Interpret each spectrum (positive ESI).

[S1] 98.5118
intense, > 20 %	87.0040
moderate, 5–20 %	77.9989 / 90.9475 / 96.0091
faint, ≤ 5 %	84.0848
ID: No confident match or formula. Retention time: 133 s.

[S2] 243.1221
intense, > 20 %	113.0594 [C6H9O2+] / 243.1224 [C12H19O5+ precursor]
moderate, 5–20 %	81.0699 [C6H9+] / 109.0646 [C7H9O+] / 153.0907 [C9H13O2+ (loss of C3H6O3)] / 181.0855 [C10H13O3+ (loss of C2H6O2)]
faint, ≤ 5 %	89.0231 / 99.0439 / 107.0853 / 127.0751 / 137.0595 / 169.0855 / 197.1166 / 199.0960
ID: Ion formula probably C12H19O5+. Confidence 0.88. Retention time: 140 s.

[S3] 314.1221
intense, > 20 %	149.0231 [C8H5O3+] / 193.0491 [C10H9O4+]
moderate, 5–20 %	86.0964 / 87.0439 [C4H7O2+] / 279.0852 [C14H15O6+ (loss of H2O + NH3)] / 314.1266
faint, ≤ 5 %	113.0591 / 127.0864 / 131.0698 [C6H11O3+] / 173.0918 / 183.1485 / 235.0603 [C12H11O5+ (loss of C2H9NO2)] / 245.0658 / 268.1657
ID: Likely formula C14H16O7 ([M+NH4]+, ion C14H20NO7+). Likely class: Benzene and substituted derivatives. Confidence 0.99. Retention time: 157 s.

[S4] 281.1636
intense, > 20 %	222.0910 [C15H12NO+ (loss of C3H9N)] / 264.1377 [C18H18NO+ (loss of NH3)] / 281.1644 [C18H21N2O+ precursor]
moderate, 5–20 %	91.0540 [C7H7+] / 123.1167 [C9H15+]
faint, ≤ 5 %	81.0699 / 107.0854 / 113.0594 / 124.1200 / 133.0641 / 135.0800 / 195.0802 / 202.1069 / 210.0914
ID: The ion is C18H21N2O+. Confidence 0.94. Retention time: 163 s.
Possible structures for C18H20N2O [M+H]+ (probability): 10-(3-aminopropyl)-3,4-dimethyl-9-acridinone, Cc1ccc2c(=O)c3ccccc3n(CCCN)c2c1C (0.14); NCCCCc1c(-c2ccc(O)cc2)[nH]c2ccccc12 (in silico) (0.05); not listed (0.81)

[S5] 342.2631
intense, > 20 %	123.1166 [C9H15+] / 342.2635 [C19H36NO4+ precursor]
moderate, 5–20 %	81.0699 [C6H9+] / 140.1431 [C9H18N+]
faint, ≤ 5 %	84.0807 [C5H10N+] / 95.0854 [C7H11+] / 121.1010 / 139.1116 / 203.1272 [C10H19O4+]
ID: The ion is C19H36NO4+. Likely class: Fatty Acyls. Confidence 1.00. Retention time: 180 s.

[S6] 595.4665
intense, > 20 %	158.1172 [C8H16NO2+] / 495.4144 [C29H55N2O4+] / 595.4667 [C34H63N2O6+ precursor]
moderate, 5–20 %	101.0595 [C5H9O2+] / 123.1165 [C9H15+] / 140.1066 [C8H14NO+] / 356.2786 [C20H38NO4+]
faint, ≤ 5 %	81.0699 [C6H9+] / 98.0962 / 118.0860 / 140.1431 / 154.1588 [C10H20N+] / 184.1330 [C10H18NO2+] / 478.3867
ID: Likely formula C34H62N2O6 ([M+H]+, ion C34H63N2O6+). Likely class: Fatty Acyls. Confidence 0.92. Retention time: 181 s.
Possible structures for C34H62N2O6 [M+H]+ (probability): CN1C(C)(C)CC(OC(=O)CCCCCCCCC(=O)OC2CC(C)(C)N(CCCCC(=O)O)C(C)(C)C2)CC1(C)C (in silico) (0.11); not listed (0.89)

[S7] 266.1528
intense, > 20 %	107.0489 [C7H7O+] / 235.1111 [C17H15O+ (loss of CH5N)] / 266.1531 [C18H20NO+ precursor]
moderate, 5–20 %	91.0540 [C7H7+] / 117.0695 [C9H9+] / 141.0694 [C11H9+]
faint, ≤ 5 %	115.0539 [C9H7+] / 129.0695 [C10H9+] / 142.0774 / 194.0720 / 207.0801 [C15H11O+ (loss of C3H9N)] / 207.1162 [C16H15+ (loss of C2H5NO)] / 217.1009 [C17H13+ (loss of CH7NO)] / 220.0879
ID: The ion is C18H20NO+. Confidence 1.00. Retention time: 182 s.

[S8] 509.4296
intense, > 20 %	89.0595 / 509.4300 [C30H57N2O4+ precursor]
moderate, 5–20 %	98.0962 [C6H12N+] / 123.1164 [C9H15+] / 133.0855 / 154.1586 [C10H20N+] / 356.2784 [C20H38NO4+]
faint, ≤ 5 %	80.0544 / 81.0699 [C6H9+] / 87.0439 [C4H7O2+] / 90.0627 / 102.0672 / 134.0889 / 177.1118
ID: Likely formula C30H56N2O4 ([M+H]+, ion C30H57N2O4+). Confidence 0.95. Retention time: 184 s.
Possible structures for C30H56N2O4 [M+H]+ (probability): Bis(1,2,2,6,6-pentamethyl-4-piperidyl) sebacate, CN1C(C)(C)CC(OC(=O)CCCCCCCCC(=O)OC2CC(C)(C)N(C)C(C)(C)C2)CC1(C)C (0.21); CN1C(C)(C)CC(OC(=O)C(CCCCCCCC(=O)O)C2CC(C)(C)N(C)C(C)(C)C2)CC1(C)C (0.05); bis(1,2,2,6,6-pentamethylpiperidin-3-yl) decanedioate, CN1C(C)(C)CCC(OC(=O)CCCCCCCCC(=O)OC2CCC(C)(C)N(C)C2(C)C)C1(C)C (0.04); bis(1,2,2,5,5-pentamethylpiperidin-4-yl) decanedioate, CN1CC(C)(C)C(OC(=O)CCCCCCCCC(=O)OC2CC(C)(C)N(C)CC2(C)C)CC1(C)C (0.03); not listed (0.67)

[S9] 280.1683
intense, > 20 %	107.0489 [C7H7O+] / 280.1687 [C19H22NO+ precursor]
moderate, 5–20 %	84.0807 [C5H10N+] / 117.0696 [C9H9+] / 235.1112 [C17H15O+ (loss of C2H7N)]
faint, ≤ 5 %	91.0540 [C7H7+ benzyl/tropylium] / 115.0538 [C9H7+] / 129.0696 [C10H9+] / 141.0695 [C11H9+] / 142.0773 / 207.0798 [C15H11O+ (*C=C1c2ccccc2COc2ccccc21)] / 207.1164 [C16H15+ (loss of C3H7NO)] / 217.1010 [C17H13+ (loss of C2H9NO)] / 220.0877
ID: [M+H]+ of Doxepin (C19H21NO); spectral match. c12ccccc1C(=CCCN(C)C)c1ccccc1OC2. Compound class: Organoheterocyclic compounds / Benzoxepines. Retention time: 186 s.

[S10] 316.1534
intense, > 20 %	149.0231 [C8H5O3+] / 151.1115 [C10H15O+] / 168.1380 [C10H18NO+] / 316.1531 [C18H22NO4+ precursor]
moderate, 5–20 %	109.0646 [C7H9O+] / 109.1009 [C8H13+] / 123.1165 [C9H15+] / 124.1199 / 125.0959 [C8H13O+] / 268.1620 / 271.1534 / 298.1421 [C18H20NO3+ (loss of H2O)] / 298.1723
faint, ≤ 5 %	98.0599
ID: Likely formula C18H21NO4 ([M+H]+, ion C18H22NO4+). Confidence 0.74. Retention time: 189 s.

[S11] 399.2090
intense, > 20 %	339.1885 [C15H28N2NaO5+ (loss of C2H4O2)] / 399.2094 [C17H32N2NaO7+ precursor]
moderate, 5–20 %	269.1827 [C12H26N2NaO3+] / 313.1722 [C13H26N2NaO5+ (loss of C4H6O2)]
faint, ≤ 5 %	87.0440 / 255.1698 / 277.1517 / 311.1927 [C14H28N2NaO4+ (loss of C3H4O3)] / 317.2075
ID: Likely formula C17H32N2O7 ([M+Na]+, ion C17H32N2NaO7+). Likely class: Carboxylic acids and derivatives. Confidence 0.93. Retention time: 194 s.

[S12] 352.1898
intense, > 20 %	107.0490 [C7H7O+] / 235.1113 [C17H15O+] / 352.1891 [C22H26NO3+ precursor]
moderate, 5–20 %	91.0540 [C7H7+] / 102.0913 [C5H12NO+] / 117.0697 [C9H9+] / 130.0862 [C6H12NO2+] / 156.1017 [C8H14NO2+] / 195.0802 [C14H11O+] / 278.1533 [C19H20NO+ (loss of C3H6O2)]
faint, ≤ 5 %	141.0694 [C11H9+] / 202.1064 / 207.1165 [C16H15+] / 220.0876
ID: The ion is C22H26NO3+. Confidence 0.91. Retention time: 194 s.

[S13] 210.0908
intense, > 20 %	210.0910 [C14H12NO+ precursor]
moderate, 5–20 %	132.0441 [C8H6NO+ (loss of C6H6)] / 192.0804 [C14H10N+ (loss of H2O)]
faint, ≤ 5 %	165.0695 [C13H9+ (loss of CH3NO)] / 191.0725 / 193.0642 [C14H9O+ (loss of NH3)]
ID: Likely formula C14H11NO ([M+H]+, ion C14H12NO+). Confidence 0.99. Retention time: 196 s.
Possible structures for C14H11NO [M+H]+ (probability): 3-phenyl-2,3-dihydroisoindol-1-one, O=C1NC(c2ccccc2)c2ccccc21 (0.44); not listed (0.56)

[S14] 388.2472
intense, > 20 %	134.0961 [C9H12N+] / 192.1378 [C12H18NO+] / 388.2475 [C23H34NO4+ precursor]
moderate, 5–20 %	91.0540 [C7H7+] / 120.0805 [C8H10N+] / 222.1484 [C13H20NO2+]
faint, ≤ 5 %	99.0439 / 122.0964 / 123.1165 [C9H15+] / 151.1114 [C10H15O+] / 206.1173 / 220.1334 / 221.1387 / 267.1591
ID: Ion formula probably C23H34NO4+. Confidence 0.59. Retention time: 196 s.

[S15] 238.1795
intense, > 20 %	165.1271 [C11H17O+ (loss of C3H7NO)] / 179.1426 [C12H19O+ (loss of C2H5NO)] / 238.1797 [C14H24NO2+ precursor]
moderate, 5–20 %	107.0853 [C8H11+] / 121.1009 [C9H13+] / 147.1165 [C11H15+ (loss of C3H9NO2)] / 193.1217 [C12H17O2+ (loss of C2H7N)] / 196.1692 [C12H22NO+ (loss of C2H2O)]
faint, ≤ 5 %	95.0854 / 109.0645 [C7H9O+] / 123.0803 [C8H11O+] / 123.1166 [C9H15+] / 137.0960 [C9H13O+] / 137.1321 [C10H17+]
ID: Likely formula C14H23NO2 ([M+H]+, ion C14H24NO2+). Confidence 0.93. Retention time: 197 s.

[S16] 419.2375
intense, > 20 %	129.0543 [C6H9O3+] / 255.1697 [C13H23N2O3+]
moderate, 5–20 %	88.0392 [C3H6NO2+] / 168.1380 [C10H18NO+] / 273.1801 [C13H25N2O4+] / 317.2062 [C15H29N2O5+]
faint, ≤ 5 %	87.0439 / 98.0963 / 112.0753 / 185.1646 / 211.1438 / 229.1904 / 357.2014 / 419.2381 [C19H35N2O8+ precursor]
ID: Likely formula C19H34N2O8 ([M+H]+, ion C19H35N2O8+). Confidence 0.97. Retention time: 201 s.

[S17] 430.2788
intense, > 20 %	83.0855 [C6H11+] / 430.2797 [C22H40NO7+ precursor]
moderate, 5–20 %	76.0758 [C3H10NO+] / 87.0440 [C4H7O2+] / 101.0596 [C5H9O2+] / 141.0908 [C8H13O2+] / 169.0857 [C9H13O3+] / 187.0961 [C9H15O4+]
faint, ≤ 5 %	84.0808 [C5H10N+] / 125.0958 [C8H13O+] / 169.1223 [C10H17O2+] / 199.0961 [C10H15O4+] / 244.1540 [C12H22NO4+] / 412.2690 [C22H38NO6+ (loss of H2O)]
ID: The ion is C22H40NO7+. Confidence 0.94. Retention time: 202 s.

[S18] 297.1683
intense, > 20 %	177.1272 [C12H17O+] / 205.1221 [C13H17O2+ (loss of C3H8O3)] / 239.1638 [C14H23O3+ (loss of C2H2O2)] / 249.1481 [C15H21O3+ (loss of CH4O2)]
moderate, 5–20 %	121.1010 [C9H13+] / 135.0802 [C9H11O+] / 139.0751 [C8H11O2+] / 161.1323 [C12H17+] / 179.1429 [C12H19O+] / 195.1376 [C12H19O2+] / 207.1377 [C13H19O2+ (loss of C3H6O3)] / 225.1119 [C12H17O4+ (loss of C4H8O)] / 279.1581 [C16H23O4+ (loss of H2O)] / 297.1689 [C16H25O5+ precursor]
ID: Level 4: C16H25O5+. Retention time: 208 s.

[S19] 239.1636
intense, > 20 %	105.0334 [C7H5O+] / 139.0751 [C8H11O2+] / 163.0752 / 177.1272 [C12H17O+ (loss of C2H6O2)]
moderate, 5–20 %	121.0647 [C8H9O+] / 195.1377 [C12H19O2+ (loss of C2H4O)] / 239.1641 [C14H23O3+ precursor]
faint, ≤ 5 %	93.0698 / 107.0854 / 117.0910 / 121.1011 / 149.1324 / 153.0908 / 221.1535
ID: The ion is C14H23O3+. Confidence 0.99. Retention time: 208 s.

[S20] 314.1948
intense, > 20 %	114.1275 / 177.1271 [C12H17O+] / 182.1536 [C11H20NO+] / 200.1640 [C11H22NO2+] / 205.1220 [C13H17O2+] / 239.1638 [C14H23O3+ (loss of C2H5NO2)]
moderate, 5–20 %	100.1118 / 161.1322 [C12H17+] / 195.1378 [C12H19O2+] / 207.1379 [C13H19O2+] / 249.1480 [C15H21O3+ (loss of CH7NO2)] / 267.1578 [C15H23O4+ (loss of CH5NO)] / 279.1589 [C16H23O4+ (loss of H2O + NH3)] / 297.1682 [C16H25O5+ (loss of NH3)]
ID: Ion formula probably C16H28NO5+. Confidence 0.85. Retention time: 210 s.

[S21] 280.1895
intense, > 20 %	112.0753 [C6H10NO+] / 234.1845 [C15H24NO+ (loss of CH2O2)] / 280.1896 [C16H26NO3+ precursor]
moderate, 5–20 %	114.0910 [C6H12NO+] / 121.1007 [C9H13+] / 123.1164 [C9H15+] / 178.1221 [C11H16NO+]
faint, ≤ 5 %	109.1009 / 111.0801 / 151.1112 / 169.1218 / 262.1792 [C16H24NO2+ (loss of H2O)]
ID: The ion is C16H26NO3+. Confidence 0.99. Retention time: 221 s.

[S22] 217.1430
intense, > 20 %	81.0698 [C6H9+] / 93.0699 [C7H9+] / 121.1009 [C9H13+ (loss of C2H8O4)] / 139.1114 [C9H15O+ (loss of C2H6O3)] / 149.0962 [C10H13O+ (loss of CH8O3)] / 217.1426 [C11H21O4+ precursor]
moderate, 5–20 %	79.0543 [C6H7+] / 80.9479 / 95.0853 [C7H11+] / 97.0648 [C6H9O+] / 97.1007 [C7H13+] / 107.0852 [C8H11+] / 111.1168 [C8H15+] / 131.0853 [C10H11+ (loss of CH10O4)]
ID: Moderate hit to 10-Methoxy-10-oxodecanoic acid, O=C(O)CCCCCCCCC(=O)OC; C11H20O4 as [M+H]+. The formula is firmer than the structure. Compound class: Organic acids and derivatives > Hydroxy acids and derivatives. Retention time: 222 s.

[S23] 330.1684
intense, > 20 %	151.1115 [C10H15O+] / 163.0386 [C9H7O3+]
moderate, 5–20 %	298.1426 [C18H20NO3+ (loss of CH4O)] / 330.1678 [C19H24NO4+ precursor]
faint, ≤ 5 %	109.0645 / 123.0801 / 123.1165 / 125.0959 / 133.0282 / 133.1008 / 148.0388 / 186.0544 / 312.1575
ID: The ion is C19H24NO4+. Confidence 1.00. Retention time: 224 s.

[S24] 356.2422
intense, > 20 %	81.0699 [C6H9+] / 93.0697 [C7H9+] / 95.0854 [C7H11+] / 109.1009 [C8H13+] / 123.1165 [C9H15+] / 156.1016 [C8H14NO2+] / 276.2313 [C18H30NO+ (loss of CH4O4)] / 277.2155 [C18H29O2+ (loss of CH5NO3)] / 294.2411 [C18H32NO2+ (loss of CH2O3)] / 302.2103 [C19H28NO2+ (loss of 3 H2O)] / 320.2211 [C19H30NO3+ (loss of 2 H2O)]
moderate, 5–20 %	107.0852 [C8H11+] / 147.1165 [C11H15+] / 165.1270 [C11H17O+]
ID: Likely formula C19H33NO5 ([M+H]+, ion C19H34NO5+). Confidence 0.76. Retention time: 227 s.

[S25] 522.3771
intense, > 20 %	123.1165 [C9H15+] / 238.1797 [C14H24NO2+] / 522.3782 [C30H52NO6+ precursor]
moderate, 5–20 %	81.0699 [C6H9+] / 198.1482 [C11H20NO2+]
faint, ≤ 5 %	95.0852 / 113.0592 / 121.1007 / 135.1161 / 196.1332 / 203.1268 / 264.1947 / 320.2570
ID: The ion is C30H52NO6+. Confidence 0.95. Retention time: 242 s.

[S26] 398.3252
intense, > 20 %	140.1430 [C9H18N+] / 398.3258 [C23H44NO4+ precursor]
moderate, 5–20 %	81.0699 [C6H9+] / 84.0807 [C5H10N+] / 123.1165 [C9H15+] / 203.1273 [C10H19O4+] / 370.0263
faint, ≤ 5 %	95.0853 [C7H11+] / 139.1116 [C9H15O+] / 154.0774 [C12H10+•] / 155.0808 / 275.9839 / 354.0295 / 371.0229
ID: The ion is C23H44NO4+. Likely class: Fatty Acyls. Confidence 1.00. Retention time: 258 s.

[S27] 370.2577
intense, > 20 %	86.0599 [C4H8NO+] / 123.1165 [C9H15+] / 155.0808 / 168.1380 [C10H18NO+] / 177.1271 [C12H17O+]
moderate, 5–20 %	81.0699 [C6H9+] / 100.0756 [C5H10NO+] / 112.0755 [C6H10NO+] / 154.0775 [C12H10+•] / 196.9340 / 205.1220 / 214.9447 / 275.9840 / 352.2474 [C20H34NO4+ (loss of H2O)]
ID: The ion is C20H36NO5+. Confidence 0.98. Retention time: 260 s.

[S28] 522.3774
intense, > 20 %	123.1165 [C9H15+] / 238.1797 [C14H24NO2+] / 522.3778 [C30H52NO6+ precursor]
moderate, 5–20 %	81.0699 [C6H9+] / 152.1431 [C10H18N+] / 180.1379 [C11H18NO+] / 198.1483 [C11H20NO2+]
faint, ≤ 5 %	95.0853 / 135.1166 / 196.1327 / 203.1271 / 264.1949 / 320.2581 / 354.2630
ID: The ion is C30H52NO6+. Confidence 0.95. Retention time: 265 s.

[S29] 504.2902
intense, > 20 %	113.0594 [C6H9O2+]
moderate, 5–20 %	129.0543 [C6H9O3+] / 255.1697 [C13H23N2O3+]
faint, ≤ 5 %	88.0391 / 88.0755 / 119.0853 / 357.2010 / 385.2327 / 401.2281
ID: Likely formula C23H38N2O9 ([M+NH4]+, ion C23H42N3O9+). Likely class: Carboxylic acids and derivatives. Confidence 0.99. Retention time: 266 s.

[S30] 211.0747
intense, > 20 %	133.0281 [C8H5O2+ (loss of C6H6)] / 193.0644 [C14H9O+ (loss of H2O)] / 211.0749 [C14H11O2+ precursor]
moderate, 5–20 %	167.0852 [C13H11+ (loss of CO2)]
faint, ≤ 5 %	105.0333 / 152.0617 / 165.0697 / 194.0720
ID: Likely formula C14H10O2 ([M+H]+, ion C14H11O2+). Likely class: Benzofurans. Confidence 1.00. Retention time: 267 s.
Possible structures for C14H10O2 [M+H]+ (probability): 3 - Phenylphthalide, O=C1OC(c2ccccc2)c2ccccc21 (0.46); 8-hydroxy-8-phenylbicyclo[4.2.0]octa-1,3,5-trien-7-one, O=C1c2ccccc2C1(O)c1ccccc1 (0.08); 4-phenyl-3-oxabicyclo[3.3.1]nona-1(8),5(9),6-trien-2-one, O=C1OC(c2ccccc2)c2cccc1c2 (0.05); not listed (0.41)

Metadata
Source: Homo sapiens
Acquired on: Q Exactive
Sample: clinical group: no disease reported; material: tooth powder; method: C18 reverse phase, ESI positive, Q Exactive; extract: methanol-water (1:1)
Project: phase2 1000 teeth
Accession: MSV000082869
